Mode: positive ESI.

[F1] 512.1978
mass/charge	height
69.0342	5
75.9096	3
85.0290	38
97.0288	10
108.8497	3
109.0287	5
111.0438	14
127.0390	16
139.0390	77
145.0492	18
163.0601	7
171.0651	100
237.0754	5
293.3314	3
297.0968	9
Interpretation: Ion C20H34NO14+, likely [M+NH4]+ of C20H30O14; structure open. Likely class: Organooxygen compounds. tR 0.5 min.
Peaks:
  69.0342 = C4H5O+
  85.0290 = C4H5O2+
  97.0288 = C5H5O2+
  109.0287 = C6H5O2+
  111.0438 = C6H7O2+
  127.0390 = C6H7O3+
  139.0390 = C7H7O3+
  145.0492 = C6H9O4+
  163.0601 = C6H11O5+
  171.0651 = C8H11O4+
  237.0754 = C12H13O5+

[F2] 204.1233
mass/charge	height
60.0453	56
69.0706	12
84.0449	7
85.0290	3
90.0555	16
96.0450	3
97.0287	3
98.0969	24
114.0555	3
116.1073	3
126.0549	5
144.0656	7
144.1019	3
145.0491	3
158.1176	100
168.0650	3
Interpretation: The ion is C9H18NO4+. Likely class: Carboxylic acids and derivatives. tR 0.5 min.
Peaks:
  60.0453 = C2H6NO+
  69.0706 = C5H9+
  84.0449 = C4H6NO+
  90.0555 = C3H8NO2+
  98.0969 = C6H12N+
  126.0549 = C6H8NO2+
  144.0656 = C6H10NO3+
  158.1176 = C8H16NO2+

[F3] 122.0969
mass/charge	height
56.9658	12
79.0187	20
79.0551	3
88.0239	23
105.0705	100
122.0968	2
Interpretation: The ion is C8H12N+. tR 0.7 min.
Peaks:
  105.0705 = C8H9+
  122.0968 = C8H12N+ (precursor)

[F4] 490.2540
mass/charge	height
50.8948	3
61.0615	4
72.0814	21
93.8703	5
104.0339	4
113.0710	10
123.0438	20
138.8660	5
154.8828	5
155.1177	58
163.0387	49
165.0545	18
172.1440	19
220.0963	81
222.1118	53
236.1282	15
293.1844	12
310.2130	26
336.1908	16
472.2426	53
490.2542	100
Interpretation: Ion C25H36N3O7+, likely [M+H]+ of C25H35N3O7; structure open. Likely class: Phenols. tR 0.7 min.
Chance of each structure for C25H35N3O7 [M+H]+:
  O=C(CCc1ccc(O)c(O)c1)NCCCCNCCCNC(=O)CC(O)c1ccc(O)c(O)c1 (in silico) (0.14)
  O=C(CCc1ccc(O)c(O)c1)NCCCNCCCCNC(=O)CC(O)c1ccc(O)c(O)c1 (in silico) (0.03)
  other (0.83)
Peaks:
  72.0814 = C4H10N+
  104.0339 = C3H6NO3+
  113.0710 = C5H9N2O+
  123.0438 = C7H7O2+
  155.1177 = C8H15N2O+
  163.0387 = C9H7O3+
  165.0545 = C9H9O3+
  172.1440 = C8H18N3O+
  220.0963 = C12H14NO3+
  236.1282 = C13H18NO3+
  310.2130 = C16H28N3O3+
  490.2542 = C25H36N3O7+ (precursor)

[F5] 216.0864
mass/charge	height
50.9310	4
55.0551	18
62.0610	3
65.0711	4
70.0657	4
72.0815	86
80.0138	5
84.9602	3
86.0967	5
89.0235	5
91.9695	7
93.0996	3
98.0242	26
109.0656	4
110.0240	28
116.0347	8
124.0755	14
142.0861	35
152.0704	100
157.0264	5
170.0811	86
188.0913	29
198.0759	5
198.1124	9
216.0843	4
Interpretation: The ion is C9H14NO5+. Likely class: Carboxylic acids and derivatives. tR 0.8 min.
Peaks:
  55.0551 = C4H7+
  70.0657 = C4H8N+
  72.0815 = C4H10N+
  80.0138 = C4H2NO+
  86.0967 = C5H12N+
  89.0235 = C3H5O3+
  98.0242 = C4H4NO2+
  110.0240 = C5H4NO2+
  116.0347 = C4H6NO3+
  124.0755 = C7H10NO+
  142.0861 = C7H12NO2+
  152.0704 = C8H10NO2+
  170.0811 = C8H12NO3+
  188.0913 = C8H14NO4+
  198.0759 = C9H12NO4+

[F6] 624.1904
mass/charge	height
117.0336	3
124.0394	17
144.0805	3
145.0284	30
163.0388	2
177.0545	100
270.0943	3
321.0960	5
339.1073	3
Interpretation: The ion is C28H34NO15+. tR 0.9 min.
Peaks:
  124.0394 = C6H6NO2+
  145.0284 = C9H5O2+
  177.0545 = C10H9O3+

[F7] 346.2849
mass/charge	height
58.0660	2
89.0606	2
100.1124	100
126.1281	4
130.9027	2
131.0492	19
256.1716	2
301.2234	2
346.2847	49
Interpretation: Ion C21H36N3O+, likely [M+H]+ of C21H35N3O; structure open. tR 1.0 min.
Chance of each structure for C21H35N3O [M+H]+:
  CN(C)CCCCN(CCCCN(C)C)C(=O)C=Cc1ccccc1 (in silico) (0.21)
  other (0.79)
Peaks:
  100.1124 = C6H14N+
  131.0492 = C9H7O+
  346.2847 = C21H36N3O+ (precursor)

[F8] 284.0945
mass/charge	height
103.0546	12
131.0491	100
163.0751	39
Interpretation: The ion is C13H18NO4S+. Likely class: Carboxylic acids and derivatives. tR 1.0 min.
Peaks:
  103.0546 = C8H7+
  131.0491 = C9H7O+
  163.0751 = C10H11O2+

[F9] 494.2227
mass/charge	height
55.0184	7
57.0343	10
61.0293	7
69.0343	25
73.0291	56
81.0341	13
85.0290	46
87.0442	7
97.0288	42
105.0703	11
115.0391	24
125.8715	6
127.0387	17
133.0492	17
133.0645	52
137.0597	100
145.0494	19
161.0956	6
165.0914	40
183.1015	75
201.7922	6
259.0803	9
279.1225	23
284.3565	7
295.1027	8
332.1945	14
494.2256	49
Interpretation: Ion C21H36NO12+, likely [M+NH4]+ of C21H32O12; structure open. tR 1.1 min.
Chance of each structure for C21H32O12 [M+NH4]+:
  COc1cc(CCCO)ccc1OC1OC(COC2OCC(O)C(O)C2O)C(O)C(O)C1O (in silico) (0.17)
  other (0.83)
Peaks:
  55.0184 = C3H3O+
  57.0343 = C3H5O+
  61.0293 = C2H5O2+
  69.0343 = C4H5O+
  73.0291 = C3H5O2+
  81.0341 = C5H5O+
  85.0290 = C4H5O2+
  87.0442 = C4H7O2+
  97.0288 = C5H5O2+
  105.0703 = C8H9+
  115.0391 = C5H7O3+
  127.0387 = C6H7O3+
  133.0492 = C5H9O4+
  133.0645 = C9H9O+
  137.0597 = C8H9O2+
  145.0494 = C6H9O4+
  161.0956 = C11H13O+
  165.0914 = C10H13O2+
  183.1015 = C10H15O3+
  295.1027 = C11H19O9+
  494.2256 = C21H36NO12+ (precursor)

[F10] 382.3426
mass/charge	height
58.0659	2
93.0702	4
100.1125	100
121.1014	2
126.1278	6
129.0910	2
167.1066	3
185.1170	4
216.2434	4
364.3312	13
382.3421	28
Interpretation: Ion C22H44N3O2+, likely [M+H]+ of C22H43N3O2; structure open. tR 1.1 min.
Peaks:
  93.0702 = C7H9+
  100.1125 = C6H14N+
  126.1278 = C8H16N+
  216.2434 = C12H30N3+
  382.3421 = C22H44N3O2+ (precursor)

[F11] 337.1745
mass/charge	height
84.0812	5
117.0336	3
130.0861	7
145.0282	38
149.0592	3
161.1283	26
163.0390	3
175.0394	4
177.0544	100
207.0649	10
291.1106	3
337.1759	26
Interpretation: Ion C17H25N2O5+, likely [M+H]+ of C17H24N2O5; structure open. tR 1.1 min.
Chance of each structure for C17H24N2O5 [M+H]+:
  CNC(CCCCNC(=O)C=Cc1ccc(O)c(OC)c1)C(=O)O (in silico) (0.09)
  CNCCCCC(NC(=O)C=Cc1ccc(O)c(OC)c1)C(=O)O (in silico) (0.06)
  other (0.85)
Peaks:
  84.0812 = C5H10N+
  130.0861 = C6H12NO2+
  145.0282 = C9H5O2+
  161.1283 = C7H17N2O2+
  175.0394 = C10H7O3+
  177.0544 = C10H9O3+
  207.0649 = C11H11O4+
  337.1759 = C17H25N2O5+ (precursor)

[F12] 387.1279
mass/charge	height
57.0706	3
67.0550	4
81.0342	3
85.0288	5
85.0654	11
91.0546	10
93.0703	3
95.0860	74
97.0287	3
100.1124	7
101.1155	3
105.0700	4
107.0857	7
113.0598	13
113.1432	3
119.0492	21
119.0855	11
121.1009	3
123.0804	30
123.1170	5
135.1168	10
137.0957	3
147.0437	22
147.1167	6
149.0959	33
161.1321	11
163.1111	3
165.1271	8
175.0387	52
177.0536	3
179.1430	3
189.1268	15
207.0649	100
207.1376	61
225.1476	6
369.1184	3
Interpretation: Ion C17H23O10+, likely [M+H]+ of C17H22O10; structure open. Likely class: Cinnamic acids and derivatives. tR 1.1 min.
Chance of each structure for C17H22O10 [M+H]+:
  COc1cc(C=CC(=O)OCC2OC(O)C(O)C(O)C2O)cc(OC)c1O (0.05)
  Sinapoylhexoside, COc1cc(C=CC(=O)OC2OC(CO)C(O)C(O)C2O)cc(OC)c1O (0.05)
  COc1cc(C=CC(=O)OCC(O)C(O)C(O)C(O)C=O)cc(OC)c1O (0.04)
  other (0.86)
Peaks:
  85.0288 = C4H5O2+
  85.0654 = C5H9O+
  91.0546 = C7H7+
  95.0860 = C7H11+
  105.0700 = C8H9+
  107.0857 = C8H11+
  113.0598 = C6H9O2+
  119.0492 = C8H7O+
  119.0855 = C9H11+
  123.0804 = C8H11O+
  123.1170 = C9H15+
  135.1168 = C10H15+
  147.0437 = C9H7O2+
  147.1167 = C11H15+
  149.0959 = C10H13O+
  161.1321 = C12H17+
  165.1271 = C11H17O+
  175.0387 = C10H7O3+
  207.0649 = C11H11O4+
  207.1376 = C13H19O2+

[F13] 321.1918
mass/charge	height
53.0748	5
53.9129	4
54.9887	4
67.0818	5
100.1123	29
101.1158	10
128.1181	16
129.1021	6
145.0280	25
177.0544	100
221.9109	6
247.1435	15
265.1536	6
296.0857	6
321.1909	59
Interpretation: Ion C16H25N4O3+, likely [M+H]+ of C16H24N4O3; structure open. Likely class: Cinnamic acids and derivatives. tR 1.1 min.
Chance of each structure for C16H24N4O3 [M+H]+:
  CN=C(N)NCCCCNC(=O)C=Cc1ccc(O)c(OC)c1 (in silico) (0.20)
  other (0.80)
Peaks:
  100.1123 = C6H14N+
  128.1181 = C6H14N3+
  129.1021 = C6H13N2O+
  145.0280 = C9H5O2+
  177.0544 = C10H9O3+
  321.1909 = C16H25N4O3+ (precursor)

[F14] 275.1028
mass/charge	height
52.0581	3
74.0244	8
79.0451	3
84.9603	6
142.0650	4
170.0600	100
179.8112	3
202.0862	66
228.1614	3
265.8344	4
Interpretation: Ion C14H15N2O4+, likely [M+H]+ of C14H14N2O4; structure open. tR 1.3 min.
Chance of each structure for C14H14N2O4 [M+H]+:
  COC(=O)C1NC(C(=O)O)Cc2c1[nH]c1ccccc21 (in silico) (0.19)
  other (0.81)
Peaks:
  74.0244 = C2H4NO2+
  170.0600 = C11H8NO+
  202.0862 = C12H12NO2+

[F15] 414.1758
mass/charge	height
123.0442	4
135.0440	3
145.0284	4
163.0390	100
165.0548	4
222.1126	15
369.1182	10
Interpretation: Formula only (level 4): ion C19H28NO9+; adduct uncertain. tR 1.3 min.
Peaks:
  123.0442 = C7H7O2+
  145.0284 = C9H5O2+
  163.0390 = C9H7O3+
  222.1126 = C12H16NO3+
  369.1182 = C17H21O9+

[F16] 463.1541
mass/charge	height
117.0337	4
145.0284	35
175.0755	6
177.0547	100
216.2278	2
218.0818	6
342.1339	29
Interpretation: Ion C22H27N2O7S+, likely [M+H]+ of C22H26N2O7S; structure open. Likely class: Carboxylic acids and derivatives. tR 1.4 min.
Chance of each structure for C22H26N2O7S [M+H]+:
  COc1cc(C=CC(=O)NCC(SCC(N)C(=O)O)c2ccc(O)c(OC)c2)ccc1O (in silico) (0.14)
  other (0.86)
Peaks:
  117.0337 = C8H5O+
  145.0284 = C9H5O2+
  175.0755 = C11H11O2+
  177.0547 = C10H9O3+
  218.0818 = C12H12NO3+
  342.1339 = C19H20NO5+

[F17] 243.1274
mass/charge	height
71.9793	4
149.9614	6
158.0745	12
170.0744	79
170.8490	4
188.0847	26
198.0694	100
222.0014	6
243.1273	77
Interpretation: Ion C10H19N4OS+, likely [M+H]+ of C10H18N4OS; structure open. tR 1.4 min.
Chance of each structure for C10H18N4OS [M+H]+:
  CCNC(=O)CSc1n[nH]c(C(C)(C)C)n1 (0.31)
  CN(C)C(=O)CSc1n[nH]c(C(C)(C)C)n1 (0.25)
  other (0.44)
Peaks:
  158.0745 = C6H12N3S+
  170.0744 = C7H12N3S+
  188.0847 = C7H14N3OS+
  198.0694 = C8H12N3OS+
  243.1273 = C10H19N4OS+ (precursor)

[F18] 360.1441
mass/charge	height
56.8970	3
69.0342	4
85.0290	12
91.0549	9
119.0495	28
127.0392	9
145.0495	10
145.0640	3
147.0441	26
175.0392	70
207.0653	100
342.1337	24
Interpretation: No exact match. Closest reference: N-trans-Feruloyloctopamine, COc1cc(C=CC(=O)NCC(O)c2ccc(O)cc2)ccc1O ([M+H]+ 330.1336), shifted by +30.0106 (+CH2O). (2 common, 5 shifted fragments) That gives C19H21NO6 ([M+H]+). The scaffold is a hypothesis. tR 1.5 min.
Peaks:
  91.0549 = C7H7+
  119.0495 = C8H7O+
  147.0441 = C9H7O2+
  175.0392 = C10H7O3+
  207.0653 = C11H11O4+
  342.1337 = C19H20NO5+

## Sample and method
Organism: Solanum tuberosum
Instrument: Orbitrap
Extract: methanol with 1% acetic acid
Material: tuber skin (periderm)
